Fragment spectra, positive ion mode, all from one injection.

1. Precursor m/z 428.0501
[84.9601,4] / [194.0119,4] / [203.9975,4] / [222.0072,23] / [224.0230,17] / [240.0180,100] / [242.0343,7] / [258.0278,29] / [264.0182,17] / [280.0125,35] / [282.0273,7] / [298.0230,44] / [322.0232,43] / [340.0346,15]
Not annotated. Observed at 103 s.

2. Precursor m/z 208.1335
[84.9597,44] / [91.0545,7] C7H7+ / [102.9703,8] / [105.0700,31] C8H9+ / [133.0650,11] C9H9O+ (loss of C3H9NO) / [143.9970,10] / [149.0595,62] C9H9O2+ (loss of C3H9N) / [151.0754,95] C9H11O2+ (loss of C3H7N) / [163.0749,8] C10H11O2+ (loss of C2H7N) / [167.0534,23] / [180.0655,20] / [184.9691,11] / [193.0380,6] / [208.1331,100] precursor
Composition C12H18NO2+; not identified further. Confidence 0.95. Observed at 105 s.

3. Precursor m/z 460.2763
[89.0596,100] C4H9O2+ / [113.1435,5] / [133.0860,58] C6H13O3+ / [177.1125,10] C8H17O4+ / [216.2402,6] / [286.0125,6] / [415.2563,7]
Ion C19H42NO11+, likely [M+NH4]+ of C19H38O11; structure open. Likely class: Carboxylic acids and derivatives. Confidence 0.91. Observed at 145 s.
Candidates for C19H38O11 [M+NH4]+, with the chance of each: O=COCCOCCOCCOCCOCCOCCOCCOCCOCCO (in silico) (0.18) | O=C(O)CCOCCOCCOCCOCCOCCOCCOCCOCCO (0.12) | not listed (0.70)

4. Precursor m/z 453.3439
[100.1121,26] C6H14N+ / [128.0701,2] C6H10NO2+ / [139.0868,2] C7H11N2O+ / [140.0710,2] C7H10NO2+ / [182.1542,6] C11H20NO+ / [209.1650,28] C12H21N2O+ / [210.1492,28] C12H20NO2+ / [226.1913,10] C12H24N3O+ / [326.2794,5] C18H36N3O2+ / [336.2274,8] C18H30N3O3+ / [407.1959,4] / [435.2749,2] / [435.3331,36] C24H43N4O3+ (loss of H2O) / [453.3436,100] precursor
Composition C24H45N4O4+; not identified further. Confidence 1.00. Observed at 149 s.

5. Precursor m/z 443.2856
[81.0700,8] C6H9+ / [83.0493,100] C5H7O+ / [85.0649,5] C5H9O+ / [87.0442,17] C4H7O2+ / [99.0437,6] C5H7O2+ / [101.0596,15] C5H9O2+ / [109.0650,5] C7H9O+ / [127.0757,29] C7H11O2+ / [129.0913,4] / [136.8657,4] / [141.0916,25] C8H13O2+ / [143.0701,4] / [157.0856,6] C8H13O3+ / [159.1014,4] C8H15O3+
Tentative composition C20H43O10+. Confidence 0.61. Observed at 150 s.

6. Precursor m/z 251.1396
[75.8977,4] / [104.9184,3] / [114.0055,3] / [130.0500,76] C5H8NO3+ / [146.0999,4] / [188.1074,100] C12H14NO+ (loss of CH5NO2) / [205.1333,16] C12H17N2O+ (loss of CH2O2) / [234.1124,97] C13H16NO3+ (loss of NH3) / [251.1391,21] precursor
Ion C13H19N2O3+, likely [M+H]+ of C13H18N2O3; structure open. Confidence 1.00. Observed at 167 s.
Candidates for C13H18N2O3 [M+H]+, with the chance of each: Cc1cccc(C)c1NC(CCC(N)=O)C(=O)O (in silico) (0.15) | 5-amino-5-oxo-2-(2-phenylethylamino)pentanoic acid, NC(=O)CCC(NCCc1ccccc1)C(=O)O (0.07) | not listed (0.78)

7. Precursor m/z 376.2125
[84.0811,7] C5H10N+ / [102.0915,20] C5H12NO+ / [107.0492,5] C7H7O+ / [121.0649,1] C8H9O+ / [133.0648,15] C9H9O+ / [145.0649,7] C10H9O+ / [181.0867,2] C10H13O3+ / [208.1333,4] C12H18NO2+ / [282.0085,1] / [376.2125,100] precursor
Composition C21H30NO5+; not identified further. Confidence 1.00. Observed at 169 s.

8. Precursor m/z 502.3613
[81.0702,10] C6H9+ / [83.0493,100] C5H7O+ / [87.0438,14] C4H7O2+ / [97.0834,6] / [99.0443,7] C5H7O2+ / [101.0597,6] C5H9O2+ / [109.0653,8] C7H9O+ / [127.0757,49] C7H11O2+ / [129.0911,19] C7H13O2+ / [141.0908,34] C8H13O2+ / [159.1021,18] C8H15O3+ / [275.1854,7] C14H27O5+ / [425.6572,6] / [485.3295,9]
Ion C23H52NO10+, likely [M+NH4]+ of C23H48O10; structure open. Confidence 0.95. Observed at 187 s.

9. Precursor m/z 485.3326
[81.0700,18] C6H9+ / [83.0493,100] C5H7O+ / [85.0288,4] C4H5O2+ / [85.0650,5] C5H9O+ / [87.0442,25] C4H7O2+ / [99.0442,5] C5H7O2+ / [101.0598,15] C5H9O2+ / [117.0911,9] C6H13O2+ / [127.0754,55] C7H11O2+ / [129.0909,21] C7H13O2+ / [141.0909,26] C8H13O2+ / [159.1015,18] C8H15O3+ / [179.1730,4] / [293.1951,5] C14H29O6+
Ion C23H49O10+, likely [M+H]+ of C23H48O10; structure open. Confidence 0.91. Observed at 192 s.

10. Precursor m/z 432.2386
[83.0492,1] / [84.0809,9] C5H10N+ / [102.0914,17] C5H12NO+ / [103.0390,1] / [135.0805,9] C9H11O+ / [173.0960,10] C12H13O+ / [237.1122,11] C13H17O4+ / [414.2264,1] C24H32NO5+ (loss of H2O) / [432.2381,100] precursor
Ion C24H34NO6+, likely [M+H]+ of C24H33NO6; structure open. Confidence 0.94. Observed at 205 s.

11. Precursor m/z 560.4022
[81.0700,31] C6H9+ / [83.0493,100] C5H7O+ / [87.0438,19] C4H7O2+ / [99.0434,7] C5H7O2+ / [109.0646,7] C7H9O+ / [127.0755,84] C7H11O2+ / [128.1122,6] / [129.0910,6] C7H13O2+ / [136.0372,6] / [141.0914,9] C8H13O2+ / [159.1016,23] C8H15O3+ / [288.9195,8] / [443.1098,8] / [543.3721,7] C26H55O11+ (loss of NH3)
Ion C26H58NO11+, likely [M+NH4]+ of C26H54O11; structure open. Confidence 0.91. Observed at 205 s.

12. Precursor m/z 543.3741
[79.8898,5] / [81.0702,23] C6H9+ / [83.0143,6] / [83.0492,100] C5H7O+ / [87.0439,28] C4H7O2+ / [97.0647,6] C6H9O+ / [127.0757,52] C7H11O2+ / [129.0907,12] C7H13O2+ / [141.0910,23] C8H13O2+ / [341.1743,7] / [396.8477,7] / [407.6600,7]
Ion C26H55O11+, likely [M+H]+ of C26H54O11; structure open. Confidence 0.72. Observed at 205 s.

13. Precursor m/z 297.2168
[178.1221,8] C11H16NO+ / [195.1494,100] C11H19N2O+ / [232.9277,13] / [250.9379,8] / [279.2061,37] C16H27N2O2+ (loss of H2O) / [297.2159,3] precursor
Ion C16H29N2O3+, likely [M+H]+ of C16H28N2O3; structure open. Confidence 0.76. Observed at 229 s.

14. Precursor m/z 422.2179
[84.1189,3] / [103.0383,5] C4H7O3+ / [107.0495,4] C7H7O+ / [135.0805,73] C9H11O+ / [154.1689,5] / [209.1174,73] C12H17O3+ / [237.1123,100] C13H17O4+ / [336.6701,4]
Ion C22H32NO7+, likely [M+NH4]+ of C22H28O7; structure open. Confidence 0.95. Observed at 231 s.
Candidates for C22H28O7 [M+NH4]+, with the chance of each: CC(C)(c1ccc(OCC(O)CO)cc1)c1ccc(OCC(O)COC=O)cc1 (in silico) (0.19) | CC(C)(c1ccc(OCC(O)CO)cc1)c1ccc(OCC(CO)OC=O)cc1 (in silico) (0.03) | not listed (0.78)

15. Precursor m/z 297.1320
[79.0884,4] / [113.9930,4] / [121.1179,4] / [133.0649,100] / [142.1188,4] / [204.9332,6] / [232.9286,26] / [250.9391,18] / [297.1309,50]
Not annotated. Observed at 241 s.

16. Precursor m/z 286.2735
[76.0759,5] C3H10NO+ / [98.0966,13] C6H12N+ / [104.9046,3] / [140.0212,3] / [194.1238,3] / [228.2325,100] C14H30NO+ (loss of C3H6O) / [274.7603,3] / [286.2733,26] precursor
Ion C17H36NO2+, likely [M+H]+ of C17H35NO2; structure open. Confidence 0.96. Observed at 249 s.

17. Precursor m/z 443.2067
[83.0492,23] C5H7O+ / [85.0286,10] C4H5O2+ / [93.0699,20] C7H9+ / [105.0698,12] C8H9+ / [107.0855,7] C8H11+ / [111.0442,11] C6H7O2+ / [119.0856,27] C9H11+ / [129.0548,37] C6H9O3+ / [133.0648,45] C9H9O+ / [133.1015,23] C10H13+ / [135.0806,100] C9H11O+ / [149.0594,33] C9H9O2+ / [284.9459,7] / [443.2039,8] precursor
Tentative composition C25H31O7+. Confidence 0.70. Observed at 278 s.

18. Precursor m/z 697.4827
[81.0700,35] C6H9+ / [93.0699,13] C7H9+ / [95.0855,39] C7H11+ / [98.9839,5] H4O4P+ / [107.0856,8] C8H11+ / [109.1012,16] C8H13+ / [121.1012,10] C9H13+ / [123.1167,8] C9H15+ / [135.1165,5] C10H15+ / [155.0103,5] C3H8O5P+ / [263.2363,11] C18H31O+ / [337.2750,14] C21H37O3+ / [514.3565,5] / [599.5034,100] C39H67O4+ (loss of H3PO4)
Ion C39H70O8P+, likely [M+H]+ of C39H69O8P; structure open. Confidence 0.93. Observed at 323 s.

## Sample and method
Source: Zea mays, Bacillus subtilis
Mass spectrometer: Q-Exactive
Preparation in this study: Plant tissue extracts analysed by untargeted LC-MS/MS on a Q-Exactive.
Time: time point T4
Material: root
Data set: Corn Time Laps II
Keywords: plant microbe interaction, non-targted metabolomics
